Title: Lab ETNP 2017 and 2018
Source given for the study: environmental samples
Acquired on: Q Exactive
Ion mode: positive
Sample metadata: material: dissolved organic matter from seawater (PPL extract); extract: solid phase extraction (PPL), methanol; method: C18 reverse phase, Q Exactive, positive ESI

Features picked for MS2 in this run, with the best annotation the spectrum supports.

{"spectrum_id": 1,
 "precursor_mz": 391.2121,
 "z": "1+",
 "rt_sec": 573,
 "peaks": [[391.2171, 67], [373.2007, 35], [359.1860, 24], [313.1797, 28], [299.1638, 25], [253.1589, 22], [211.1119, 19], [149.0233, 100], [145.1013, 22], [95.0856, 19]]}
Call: No confident match or formula.

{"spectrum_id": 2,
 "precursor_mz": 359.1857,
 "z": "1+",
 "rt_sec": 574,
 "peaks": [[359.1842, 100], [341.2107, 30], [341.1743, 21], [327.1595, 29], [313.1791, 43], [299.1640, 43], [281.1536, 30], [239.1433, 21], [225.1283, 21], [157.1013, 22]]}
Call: Ion formula C21H27O5+; adduct and structure open.
Peak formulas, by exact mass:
  m/z 157.1013 C12H13+
  m/z 225.1283 C16H17O+
  m/z 239.1433 C17H19O+
  m/z 281.1536 C19H21O2+ (loss of C2H6O3)
  m/z 299.1640 C19H23O3+ (loss of C2H4O2)
  m/z 313.1791 C20H25O3+ (loss of CH2O2)
  m/z 327.1595 C20H23O4+ (loss of CH4O)
  m/z 341.1743 C21H25O4+ (loss of H2O)
  m/z 359.1842 C21H27O5+ (precursor)

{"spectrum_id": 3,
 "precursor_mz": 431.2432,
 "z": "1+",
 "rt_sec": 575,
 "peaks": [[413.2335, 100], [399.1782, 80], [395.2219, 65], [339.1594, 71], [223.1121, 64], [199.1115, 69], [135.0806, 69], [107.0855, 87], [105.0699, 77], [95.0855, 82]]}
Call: Ion formula C25H35O6+; adduct and structure open.
Peak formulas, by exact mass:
  m/z 95.0855 C7H11+
  m/z 105.0699 C8H9+
  m/z 107.0855 C8H11+
  m/z 135.0806 C9H11O+
  m/z 199.1115 C14H15O+
  m/z 223.1121 C16H15O+
  m/z 395.2219 C25H31O4+ (loss of 2 H2O)
  m/z 413.2335 C25H33O5+ (loss of H2O)

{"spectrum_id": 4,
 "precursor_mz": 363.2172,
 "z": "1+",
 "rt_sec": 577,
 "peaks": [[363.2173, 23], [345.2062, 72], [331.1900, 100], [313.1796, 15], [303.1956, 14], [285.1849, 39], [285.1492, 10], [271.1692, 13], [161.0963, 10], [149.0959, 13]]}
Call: Ion formula C21H31O5+; adduct and structure open.
Peak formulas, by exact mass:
  m/z 149.0959 C10H13O+
  m/z 161.0963 C11H13O+
  m/z 271.1692 C18H23O2+ (loss of C3H8O3)
  m/z 285.1492 C18H21O3+ (loss of C3H10O2)
  m/z 285.1849 C19H25O2+ (loss of C2H6O3)
  m/z 303.1956 C19H27O3+ (loss of C2H4O2)
  m/z 313.1796 C20H25O3+ (loss of CH6O2)
  m/z 331.1900 C20H27O4+ (loss of CH4O)
  m/z 345.2062 C21H29O4+ (loss of H2O)
  m/z 363.2173 C21H31O5+ (precursor)

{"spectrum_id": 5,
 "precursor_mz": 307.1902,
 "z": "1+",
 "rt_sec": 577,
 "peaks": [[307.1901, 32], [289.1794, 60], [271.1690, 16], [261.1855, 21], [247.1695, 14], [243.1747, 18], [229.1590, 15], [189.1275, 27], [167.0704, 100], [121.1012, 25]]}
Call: Ion formula C18H27O4+; adduct and structure open.
Peak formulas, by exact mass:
  m/z 121.1012 C9H13+
  m/z 167.0704 C9H11O3+
  m/z 189.1275 C13H17O+
  m/z 229.1590 C16H21O+ (loss of C2H6O3)
  m/z 243.1747 C17H23O+ (loss of CH2O2 + H2O)
  m/z 247.1695 C16H23O2+ (loss of C2H4O2)
  m/z 261.1855 C17H25O2+ (loss of CH2O2)
  m/z 271.1690 C18H23O2+ (loss of 2 H2O)
  m/z 289.1794 C18H25O3+ (loss of H2O)
  m/z 307.1901 C18H27O4+ (precursor)

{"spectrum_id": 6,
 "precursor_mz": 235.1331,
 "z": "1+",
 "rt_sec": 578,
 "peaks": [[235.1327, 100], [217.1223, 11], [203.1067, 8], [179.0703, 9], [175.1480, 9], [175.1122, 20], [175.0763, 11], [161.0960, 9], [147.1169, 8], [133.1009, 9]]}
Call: Ion formula C14H19O3+; adduct and structure open.
Peak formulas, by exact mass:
  m/z 133.1009 C10H13+
  m/z 147.1169 C11H15+ (loss of C3H4O3)
  m/z 161.0960 C11H13O+ (loss of C3H6O2)
  m/z 175.0763 C11H11O2+ (loss of C3H8O)
  m/z 175.1122 C12H15O+ (loss of C2H4O2)
  m/z 179.0703 C10H11O3+ (loss of C4H8)
  m/z 203.1067 C13H15O2+ (loss of CH4O)
  m/z 217.1223 C14H17O2+ (loss of H2O)
  m/z 235.1327 C14H19O3+ (precursor)

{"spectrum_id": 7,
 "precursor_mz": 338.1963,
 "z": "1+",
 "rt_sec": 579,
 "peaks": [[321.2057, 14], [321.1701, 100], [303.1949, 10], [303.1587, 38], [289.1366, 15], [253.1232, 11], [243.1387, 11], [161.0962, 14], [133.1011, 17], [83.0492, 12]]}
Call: Ion C18H28NO5+, likely [M+NH4]+ of C18H24O5; structure open.
Peak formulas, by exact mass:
  m/z 83.0492 C5H7O+
  m/z 133.1011 C10H13+
  m/z 161.0962 C11H13O+
  m/z 243.1387 C16H19O2+ (loss of C2H9NO3)
  m/z 253.1232 C17H17O2+ (loss of CH11NO3)
  m/z 303.1587 C18H23O4+ (loss of H2O + NH3)
  m/z 321.1701 C18H25O5+ (loss of NH3)

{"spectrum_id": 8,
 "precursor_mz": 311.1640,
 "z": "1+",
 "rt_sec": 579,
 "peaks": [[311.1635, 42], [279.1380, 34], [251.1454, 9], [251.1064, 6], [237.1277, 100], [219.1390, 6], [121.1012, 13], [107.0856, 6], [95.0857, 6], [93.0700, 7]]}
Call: Ion formula C20H23O3+; adduct and structure open.
Peak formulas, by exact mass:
  m/z 93.0700 C7H9+
  m/z 95.0857 C7H11+
  m/z 107.0856 C8H11+
  m/z 121.1012 C9H13+
  m/z 219.1390 C14H19O2+ (loss of C6H4O)
  m/z 237.1277 C17H17O+ (loss of C3H6O2)
  m/z 251.1064 C17H15O2+ (loss of C3H8O)
  m/z 279.1380 C19H19O2+ (loss of CH4O)
  m/z 311.1635 C20H23O3+ (precursor)

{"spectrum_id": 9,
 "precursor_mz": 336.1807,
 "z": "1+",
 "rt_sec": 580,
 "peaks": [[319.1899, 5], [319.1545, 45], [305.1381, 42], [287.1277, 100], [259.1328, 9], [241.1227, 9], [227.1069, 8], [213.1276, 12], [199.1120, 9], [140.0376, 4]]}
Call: Ion C18H26NO5+, likely [M+NH4]+ of C18H22O5; structure open.
Peak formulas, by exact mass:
  m/z 199.1120 C14H15O+
  m/z 213.1276 C15H17O+
  m/z 227.1069 C15H15O2+
  m/z 241.1227 C16H17O2+ (loss of C2H9NO3)
  m/z 259.1328 C16H19O3+ (loss of C2H7NO2)
  m/z 287.1277 C17H19O4+ (loss of CH7NO)
  m/z 305.1381 C17H21O5+ (loss of CH5N)
  m/z 319.1545 C18H23O5+ (loss of NH3)

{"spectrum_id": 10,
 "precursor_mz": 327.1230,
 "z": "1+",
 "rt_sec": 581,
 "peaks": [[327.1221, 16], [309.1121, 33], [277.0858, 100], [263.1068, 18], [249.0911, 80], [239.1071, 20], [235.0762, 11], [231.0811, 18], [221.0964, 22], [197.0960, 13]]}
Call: Ion formula C19H19O5+; adduct and structure open.
Peak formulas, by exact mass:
  m/z 197.0960 C14H13O+
  m/z 221.0964 C16H13O+
  m/z 231.0811 C17H11O+ (loss of C2H8O4)
  m/z 235.0762 C16H11O2+ (loss of C3H8O3)
  m/z 239.1071 C16H15O2+ (loss of C3H4O3)
  m/z 249.0911 C17H13O2+ (loss of C2H6O3)
  m/z 263.1068 C18H15O2+ (loss of CH2O2 + H2O)
  m/z 277.0858 C18H13O3+ (loss of CH6O2)
  m/z 309.1121 C19H17O4+ (loss of H2O)
  m/z 327.1221 C19H19O5+ (precursor)

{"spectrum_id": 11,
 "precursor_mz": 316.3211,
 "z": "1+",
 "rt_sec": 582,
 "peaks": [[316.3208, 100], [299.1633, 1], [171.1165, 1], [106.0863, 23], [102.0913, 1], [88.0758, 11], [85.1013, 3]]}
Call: Ion formula C19H42NO2+; adduct and structure open.
Peak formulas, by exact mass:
  m/z 85.1013 C6H13+
  m/z 316.3208 C19H42NO2+ (precursor)

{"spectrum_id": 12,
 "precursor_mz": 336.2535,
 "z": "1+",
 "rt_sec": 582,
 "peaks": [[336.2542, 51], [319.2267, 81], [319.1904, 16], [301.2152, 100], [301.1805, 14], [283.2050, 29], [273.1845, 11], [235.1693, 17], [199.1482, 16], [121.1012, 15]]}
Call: Ion C20H34NO3+, likely [M+NH4]+ of C20H30O3; structure open.
Peak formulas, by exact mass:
  m/z 121.1012 C9H13+
  m/z 235.1693 C15H23O2+
  m/z 273.1845 C18H25O2+ (loss of C2H9NO)
  m/z 283.2050 C20H27O+ (loss of 2 H2O + NH3)
  m/z 301.2152 C20H29O2+ (loss of H2O + NH3)
  m/z 319.2267 C20H31O3+ (loss of NH3)
  m/z 336.2542 C20H34NO3+ (precursor)

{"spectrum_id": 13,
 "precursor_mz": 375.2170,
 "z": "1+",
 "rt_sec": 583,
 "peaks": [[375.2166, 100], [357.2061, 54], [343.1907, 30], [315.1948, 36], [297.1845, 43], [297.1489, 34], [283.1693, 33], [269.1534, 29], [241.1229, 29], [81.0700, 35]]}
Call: Ion formula C22H31O5+; adduct and structure open.
Peak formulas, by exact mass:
  m/z 81.0700 C6H9+
  m/z 241.1229 C16H17O2+
  m/z 269.1534 C18H21O2+
  m/z 283.1693 C19H23O2+ (loss of C3H8O3)
  m/z 297.1489 C19H21O3+ (loss of C3H10O2)
  m/z 297.1845 C20H25O2+ (loss of C2H6O3)
  m/z 315.1948 C20H27O3+ (loss of C2H4O2)
  m/z 343.1907 C21H27O4+ (loss of CH4O)
  m/z 357.2061 C22H29O4+ (loss of H2O)
  m/z 375.2166 C22H31O5+ (precursor)

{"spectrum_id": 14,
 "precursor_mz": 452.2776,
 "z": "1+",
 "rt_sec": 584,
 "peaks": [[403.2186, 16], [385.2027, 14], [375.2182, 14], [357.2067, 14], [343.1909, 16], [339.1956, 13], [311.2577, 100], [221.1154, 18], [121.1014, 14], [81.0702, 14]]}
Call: Lipid: LPE 16:1 (C21H42NO7P, [M+H]+).
Peak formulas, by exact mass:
  m/z 81.0702 C6H9+
  m/z 121.1014 C9H13+
  m/z 311.2577 C19H35O3+
  m/z 339.1956 C18H30NO3P+•
  m/z 357.2067 C18H32NO4P+•

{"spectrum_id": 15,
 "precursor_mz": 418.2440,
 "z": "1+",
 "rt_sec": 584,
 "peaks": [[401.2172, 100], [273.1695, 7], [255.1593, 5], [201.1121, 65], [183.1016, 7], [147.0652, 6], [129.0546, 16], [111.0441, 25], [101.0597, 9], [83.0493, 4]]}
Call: Ion formula C20H36NO8+; adduct and structure open. Likely class: Carboxylic acids and derivatives.
Peak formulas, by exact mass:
  m/z 83.0493 C5H7O+
  m/z 101.0597 C5H9O2+
  m/z 111.0441 C6H7O2+
  m/z 129.0546 C6H9O3+
  m/z 147.0652 C6H11O4+
  m/z 183.1016 C10H15O3+
  m/z 201.1121 C10H17O4+
  m/z 255.1593 C14H23O4+
  m/z 273.1695 C14H25O5+
  m/z 401.2172 C20H33O8+ (loss of NH3)

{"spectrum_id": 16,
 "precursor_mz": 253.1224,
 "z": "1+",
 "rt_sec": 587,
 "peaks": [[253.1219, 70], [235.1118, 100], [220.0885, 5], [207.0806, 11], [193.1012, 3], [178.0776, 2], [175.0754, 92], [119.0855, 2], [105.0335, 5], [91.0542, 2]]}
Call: Ion formula C17H17O2+; adduct and structure open.
Peak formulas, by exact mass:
  m/z 105.0335 C7H5O+
  m/z 175.0754 C11H11O2+ (loss of C6H6)
  m/z 207.0806 C15H11O+ (loss of C2H6O)
  m/z 235.1118 C17H15O+ (loss of H2O)
  m/z 253.1219 C17H17O2+ (precursor)

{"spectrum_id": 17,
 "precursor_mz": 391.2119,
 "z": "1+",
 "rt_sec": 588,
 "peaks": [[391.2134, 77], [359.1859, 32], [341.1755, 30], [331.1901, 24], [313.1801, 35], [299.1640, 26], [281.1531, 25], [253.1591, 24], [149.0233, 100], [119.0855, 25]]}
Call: Ion formula C22H31O6+; adduct and structure open.
Peak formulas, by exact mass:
  m/z 119.0855 C9H11+
  m/z 149.0233 C8H5O3+
  m/z 253.1591 C18H21O+
  m/z 281.1531 C19H21O2+
  m/z 299.1640 C19H23O3+ (loss of C3H8O3)
  m/z 313.1801 C20H25O3+ (loss of C2H6O3)
  m/z 331.1901 C20H27O4+ (loss of C2H4O2)
  m/z 341.1755 C21H25O4+ (loss of CH6O2)
  m/z 359.1859 C21H27O5+ (loss of CH4O)
  m/z 391.2134 C22H31O6+ (precursor)

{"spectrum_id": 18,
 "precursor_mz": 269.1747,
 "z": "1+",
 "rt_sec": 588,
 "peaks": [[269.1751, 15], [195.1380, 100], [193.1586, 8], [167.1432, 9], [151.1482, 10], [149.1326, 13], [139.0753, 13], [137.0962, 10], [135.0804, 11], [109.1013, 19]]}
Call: Ion C15H25O4+, likely [M+H]+ of C15H24O4; structure open.
Peak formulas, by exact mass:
  m/z 109.1013 C8H13+
  m/z 135.0804 C9H11O+
  m/z 137.0962 C9H13O+
  m/z 139.0753 C8H11O2+
  m/z 149.1326 C11H17+
  m/z 151.1482 C11H19+
  m/z 167.1432 C11H19O+
  m/z 193.1586 C13H21O+ (loss of C2H4O3)
  m/z 195.1380 C12H19O2+ (loss of C3H6O2)
  m/z 269.1751 C15H25O4+ (precursor)

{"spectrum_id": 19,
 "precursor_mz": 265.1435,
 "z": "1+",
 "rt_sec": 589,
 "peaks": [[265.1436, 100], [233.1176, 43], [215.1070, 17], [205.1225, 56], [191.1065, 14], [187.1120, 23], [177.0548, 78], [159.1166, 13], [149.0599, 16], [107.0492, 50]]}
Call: Ion formula C15H21O4+; adduct and structure open.
Peak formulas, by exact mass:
  m/z 107.0492 C7H7O+
  m/z 149.0599 C9H9O2+
  m/z 159.1166 C12H15+
  m/z 177.0548 C10H9O3+ (loss of C5H12O)
  m/z 187.1120 C13H15O+ (loss of C2H6O3)
  m/z 191.1065 C12H15O2+ (loss of C3H6O2)
  m/z 205.1225 C13H17O2+ (loss of C2H4O2)
  m/z 215.1070 C14H15O2+ (loss of CH6O2)
  m/z 233.1176 C14H17O3+ (loss of CH4O)
  m/z 265.1436 C15H21O4+ (precursor)

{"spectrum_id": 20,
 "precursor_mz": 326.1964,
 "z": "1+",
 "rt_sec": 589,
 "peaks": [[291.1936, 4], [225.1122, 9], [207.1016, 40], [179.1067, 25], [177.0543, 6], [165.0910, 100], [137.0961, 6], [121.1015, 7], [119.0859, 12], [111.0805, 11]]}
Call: Ion formula C17H28NO5+; adduct and structure open.
Peak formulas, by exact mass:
  m/z 111.0805 C7H11O+
  m/z 119.0859 C9H11+
  m/z 121.1015 C9H13+
  m/z 137.0961 C9H13O+
  m/z 165.0910 C10H13O2+
  m/z 177.0543 C10H9O3+
  m/z 179.1067 C11H15O2+
  m/z 207.1016 C12H15O3+
  m/z 225.1122 C12H17O4+

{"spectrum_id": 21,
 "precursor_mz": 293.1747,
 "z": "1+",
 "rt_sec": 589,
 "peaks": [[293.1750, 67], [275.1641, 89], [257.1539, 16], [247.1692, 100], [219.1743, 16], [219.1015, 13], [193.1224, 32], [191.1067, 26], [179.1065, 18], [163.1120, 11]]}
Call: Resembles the [M+H]+ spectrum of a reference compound (CC(C(=O)O)=C1CCC2(C)CCC(=O)C(C)C2C1=O, m/z 265.1434); the precursor differs by +C2H4. 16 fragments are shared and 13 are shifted. Likely C17H24O4, observed as [M+H]+. The scaffold is a hypothesis.
Peak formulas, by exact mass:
  m/z 163.1120 C11H15O+
  m/z 179.1065 C11H15O2+
  m/z 191.1067 C12H15O2+
  m/z 219.1743 C15H23O+ (loss of C2H2O3)
  m/z 247.1692 C16H23O2+ (loss of CH2O2)
  m/z 257.1539 C17H21O2+ (loss of 2 H2O)
  m/z 275.1641 C17H23O3+ (loss of H2O)
  m/z 293.1750 C17H25O4+ (precursor)

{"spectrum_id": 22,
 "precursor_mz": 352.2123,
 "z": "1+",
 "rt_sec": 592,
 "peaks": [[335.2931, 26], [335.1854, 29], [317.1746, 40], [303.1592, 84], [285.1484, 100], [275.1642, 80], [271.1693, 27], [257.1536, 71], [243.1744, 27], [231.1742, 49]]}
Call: Ion C19H30NO5+, likely [M+NH4]+ of C19H26O5; structure open.
Peak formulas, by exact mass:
  m/z 231.1742 C16H23O+
  m/z 243.1744 C17H23O+
  m/z 257.1536 C17H21O2+ (loss of C2H9NO3)
  m/z 271.1693 C18H23O2+ (loss of CH7NO3)
  m/z 275.1642 C17H23O3+ (loss of C2H7NO2)
  m/z 285.1484 C18H21O3+ (loss of CH9NO2)
  m/z 303.1592 C18H23O4+ (loss of CH7NO)
  m/z 317.1746 C19H25O4+ (loss of H2O + NH3)
  m/z 335.1854 C19H27O5+ (loss of NH3)

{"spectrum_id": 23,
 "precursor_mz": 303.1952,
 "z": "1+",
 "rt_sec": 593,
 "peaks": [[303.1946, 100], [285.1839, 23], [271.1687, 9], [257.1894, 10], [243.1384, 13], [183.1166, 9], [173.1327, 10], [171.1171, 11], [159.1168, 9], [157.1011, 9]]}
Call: Ion formula C19H27O3+; adduct and structure open.
Peak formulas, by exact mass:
  m/z 157.1011 C12H13+
  m/z 159.1168 C12H15+
  m/z 171.1171 C13H15+
  m/z 173.1327 C13H17+
  m/z 183.1166 C14H15+
  m/z 243.1384 C16H19O2+ (loss of C3H8O)
  m/z 257.1894 C18H25O+ (loss of CH2O2)
  m/z 271.1687 C18H23O2+ (loss of CH4O)
  m/z 285.1839 C19H25O2+ (loss of H2O)
  m/z 303.1946 C19H27O3+ (precursor)

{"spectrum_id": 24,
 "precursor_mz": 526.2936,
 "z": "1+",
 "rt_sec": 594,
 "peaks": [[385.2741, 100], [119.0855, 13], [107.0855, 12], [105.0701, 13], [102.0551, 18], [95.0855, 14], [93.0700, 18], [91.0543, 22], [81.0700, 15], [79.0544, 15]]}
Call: Lipid: LPE 22:6 (C27H44NO7P, [M+H]+).
Peak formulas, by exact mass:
  m/z 79.0544 C6H7+
  m/z 81.0700 C6H9+
  m/z 91.0543 C7H7+
  m/z 93.0700 C7H9+
  m/z 95.0855 C7H11+
  m/z 102.0551 C4H8NO2+
  m/z 105.0701 C8H9+
  m/z 107.0855 C8H11+
  m/z 119.0855 C9H11+
  m/z 385.2741 C25H37O3+

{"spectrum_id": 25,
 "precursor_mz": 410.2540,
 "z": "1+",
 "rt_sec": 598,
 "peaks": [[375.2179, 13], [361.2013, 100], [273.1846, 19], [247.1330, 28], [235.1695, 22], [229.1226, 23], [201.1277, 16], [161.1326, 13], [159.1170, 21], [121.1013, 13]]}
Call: Ion C22H36NO6+, likely [M+NH4]+ of C22H32O6; structure open.
Peak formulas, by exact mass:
  m/z 121.1013 C9H13+
  m/z 159.1170 C12H15+
  m/z 161.1326 C12H17+
  m/z 201.1277 C14H17O+
  m/z 235.1695 C15H23O2+
  m/z 247.1330 C15H19O3+
  m/z 273.1846 C18H25O2+
  m/z 361.2013 C21H29O5+ (loss of CH7NO)
  m/z 375.2179 C22H31O5+ (loss of H2O + NH3)

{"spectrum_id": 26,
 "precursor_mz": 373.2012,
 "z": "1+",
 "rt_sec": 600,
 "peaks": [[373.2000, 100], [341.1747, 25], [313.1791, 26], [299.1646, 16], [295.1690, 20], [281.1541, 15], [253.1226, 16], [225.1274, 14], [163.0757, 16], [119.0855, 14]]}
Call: Ion formula C22H29O5+; adduct and structure open.
Peak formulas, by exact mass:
  m/z 119.0855 C9H11+
  m/z 163.0757 C10H11O2+
  m/z 225.1274 C16H17O+
  m/z 253.1226 C17H17O2+
  m/z 281.1541 C19H21O2+ (loss of C3H8O3)
  m/z 295.1690 C20H23O2+ (loss of C2H6O3)
  m/z 299.1646 C19H23O3+ (loss of C3H6O2)
  m/z 313.1791 C20H25O3+ (loss of C2H4O2)
  m/z 341.1747 C21H25O4+ (loss of CH4O)
  m/z 373.2000 C22H29O5+ (precursor)

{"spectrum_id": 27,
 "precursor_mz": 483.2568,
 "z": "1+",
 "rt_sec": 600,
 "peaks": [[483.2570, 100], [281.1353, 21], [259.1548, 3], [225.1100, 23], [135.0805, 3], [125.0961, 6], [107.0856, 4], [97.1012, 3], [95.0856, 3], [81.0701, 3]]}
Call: Ion C23H40NaO9+, likely [M+Na]+ of C23H40O9; structure open.
Peak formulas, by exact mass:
  m/z 81.0701 C6H9+
  m/z 95.0856 C7H11+
  m/z 97.1012 C7H13+
  m/z 107.0856 C8H11+
  m/z 125.0961 C8H13O+
  m/z 135.0805 C9H11O+
  m/z 225.1100 C10H18NaO4+
  m/z 259.1548 C13H23O5+
  m/z 281.1353 C13H22NaO5+
  m/z 483.2570 C23H40NaO9+ (precursor)

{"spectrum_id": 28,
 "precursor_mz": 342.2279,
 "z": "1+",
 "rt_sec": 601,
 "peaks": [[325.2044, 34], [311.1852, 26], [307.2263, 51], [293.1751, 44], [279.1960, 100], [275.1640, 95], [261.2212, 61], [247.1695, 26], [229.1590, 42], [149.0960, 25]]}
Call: Ion formula C18H32NO5+; adduct and structure open.
Peak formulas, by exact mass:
  m/z 149.0960 C10H13O+
  m/z 229.1590 C16H21O+
  m/z 247.1695 C16H23O2+ (loss of C2H9NO3)
  m/z 275.1640 C17H23O3+ (loss of CH9NO2)
  m/z 279.1960 C17H27O3+ (loss of CH5NO2)
  m/z 293.1751 C17H25O4+ (loss of CH7NO)
  m/z 311.1852 C17H27O5+ (loss of CH5N)

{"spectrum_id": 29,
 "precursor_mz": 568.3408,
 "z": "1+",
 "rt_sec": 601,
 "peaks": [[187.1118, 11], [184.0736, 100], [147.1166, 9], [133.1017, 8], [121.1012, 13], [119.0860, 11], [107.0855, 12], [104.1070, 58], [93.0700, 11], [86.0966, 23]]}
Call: LPC 22:6, C30H50NO7P, [M+H]+; lysophosphatidylcholine by its class-specific fragments.
Peak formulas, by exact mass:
  m/z 86.0966 C5H12N+
  m/z 93.0700 C7H9+
  m/z 104.1070 C5H14NO+
  m/z 107.0855 C8H11+
  m/z 119.0860 C9H11+
  m/z 121.1012 C9H13+
  m/z 133.1017 C10H13+
  m/z 147.1166 C11H15+
  m/z 184.0736 C5H15NO4P+
  m/z 187.1118 C13H15O+

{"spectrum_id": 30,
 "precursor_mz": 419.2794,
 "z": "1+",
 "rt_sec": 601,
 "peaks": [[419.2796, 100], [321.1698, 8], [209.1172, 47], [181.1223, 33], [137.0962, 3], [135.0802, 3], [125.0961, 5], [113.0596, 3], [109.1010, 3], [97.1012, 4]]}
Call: Ion formula C25H39O5+; adduct and structure open. Likely class: Prenol lipids.
Peak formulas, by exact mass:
  m/z 97.1012 C7H13+
  m/z 109.1010 C8H13+
  m/z 113.0596 C6H9O2+
  m/z 125.0961 C8H13O+
  m/z 135.0802 C9H11O+
  m/z 137.0962 C9H13O+
  m/z 181.1223 C11H17O2+
  m/z 209.1172 C12H17O3+
  m/z 321.1698 C18H25O5+ (loss of C7H14)
  m/z 419.2796 C25H39O5+ (precursor)
